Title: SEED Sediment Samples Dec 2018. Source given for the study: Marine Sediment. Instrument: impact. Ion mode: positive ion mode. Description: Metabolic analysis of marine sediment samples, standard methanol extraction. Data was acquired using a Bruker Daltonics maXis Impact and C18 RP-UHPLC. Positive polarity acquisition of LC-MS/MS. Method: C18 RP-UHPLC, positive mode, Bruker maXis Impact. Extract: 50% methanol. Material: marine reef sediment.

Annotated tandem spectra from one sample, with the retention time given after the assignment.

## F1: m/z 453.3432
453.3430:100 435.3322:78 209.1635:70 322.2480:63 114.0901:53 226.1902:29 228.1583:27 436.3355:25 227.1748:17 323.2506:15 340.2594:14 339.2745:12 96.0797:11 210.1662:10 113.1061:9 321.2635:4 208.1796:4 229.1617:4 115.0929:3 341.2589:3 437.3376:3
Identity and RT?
The ion is C24H45N4O4+. Estimated probability 0.99. It comes off at 3.5 min.
Annotated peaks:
96.0797: C6H10N+
208.1796: C12H22N3+
226.1902: C12H24N3O+
227.1748: C12H23N2O2+
228.1583: C12H22NO3+
321.2635: C18H33N4O+ (C6H12O3 lost)
322.2480: C18H32N3O2+ (C6H13NO2 lost)
339.2745: C18H35N4O2+ (C6H10O2 lost)
340.2594: C18H34N3O3+ (C6H11NO lost)
341.2589: C22H33N2O+ (C2H12N2O3 lost)
435.3322: C24H43N4O3+ (H2O lost)
453.3430: C24H45N4O4+ (precursor)

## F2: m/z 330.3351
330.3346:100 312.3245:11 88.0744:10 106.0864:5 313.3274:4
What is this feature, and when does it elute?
The ion is C20H44NO2+. Estimated probability 1.00. It comes off at 6.6 min.
Annotated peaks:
312.3245: C20H42NO+ (H2O lost)
330.3346: C20H44NO2+ (precursor)

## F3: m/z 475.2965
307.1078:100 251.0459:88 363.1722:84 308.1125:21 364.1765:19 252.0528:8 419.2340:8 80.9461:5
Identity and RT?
Ion C28H44O4P+, likely [M+H]+ of C28H43O4P; structure open. Class: Organic phosphoric acids and derivatives. Estimated probability 0.90. It comes off at 7.9 min.
Annotated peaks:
251.0459: C12H12O4P+
307.1078: C16H20O4P+ (C12H24 lost)
363.1722: C20H28O4P+ (C8H16 lost)
419.2340: C24H36O4P+ (C4H8 lost)
Structure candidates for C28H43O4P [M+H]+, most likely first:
bis(2,4-ditert-butylphenyl) hydrogen phosphate, CC(C)(C)c1ccc(OP(=O)(O)Oc2ccc(C(C)(C)C)cc2C(C)(C)C)c(C(C)(C)C)c1, p=0.30
bis(2,6-ditert-butylphenyl) hydrogen phosphate, CC(C)(C)c1cccc(C(C)(C)C)c1OP(=O)(O)Oc1c(C(C)(C)C)cccc1C(C)(C)C, p=0.07
CC(C)(C)CC(C)(C)c1ccc(OP(=O)(O)Oc2ccc(C(C)(C)CC(C)(C)C)cc2)cc1, p=0.04
bis(3,5-ditert-butylphenyl) hydrogen phosphate, CC(C)(C)c1cc(OP(=O)(O)Oc2cc(C(C)(C)C)cc(C(C)(C)C)c2)cc(C(C)(C)C)c1, p=0.03
none of these, p=0.56

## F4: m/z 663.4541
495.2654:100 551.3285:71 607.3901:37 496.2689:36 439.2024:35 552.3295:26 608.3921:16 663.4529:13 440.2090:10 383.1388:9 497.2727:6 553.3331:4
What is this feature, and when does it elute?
Putatively Tris(2,4-di-tert-butylphenyl)phosphate (C42H63O4P, [M+H]+): c1cc(OP(=O)(Oc2ccc(C(C)(C)C)cc2C(C)(C)C)Oc2ccc(C(C)(C)C)cc2C(C)(C)C)c(C(C)(C)C)cc1C(C)(C)C. It comes off at 11.1 min.
Annotated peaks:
383.1388: C22H24O4P+
439.2024: C26H32O4P+
440.2090: C26H33O4P+•
495.2654: C30H40O4P+ (C12H24 lost)
551.3285: C34H48O4P+ (C8H16 lost)
607.3901: C38H56O4P+ (C4H8 lost)
663.4529: C42H64O4P+ (precursor)

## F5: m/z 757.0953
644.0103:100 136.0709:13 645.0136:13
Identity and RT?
Ion C29H19F2N8O15+; neutral C29H18F2N8O15, RDBE 24; structure open. It comes off at 1.5 min.

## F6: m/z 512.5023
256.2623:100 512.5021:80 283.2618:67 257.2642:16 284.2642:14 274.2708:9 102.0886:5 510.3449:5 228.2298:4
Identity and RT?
The ion is C32H66NO3+. Estimated probability 0.99. It comes off at 9.1 min.
Annotated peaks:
256.2623: C16H34NO+
283.2618: C18H35O2+
512.5021: C32H66NO3+ (precursor)
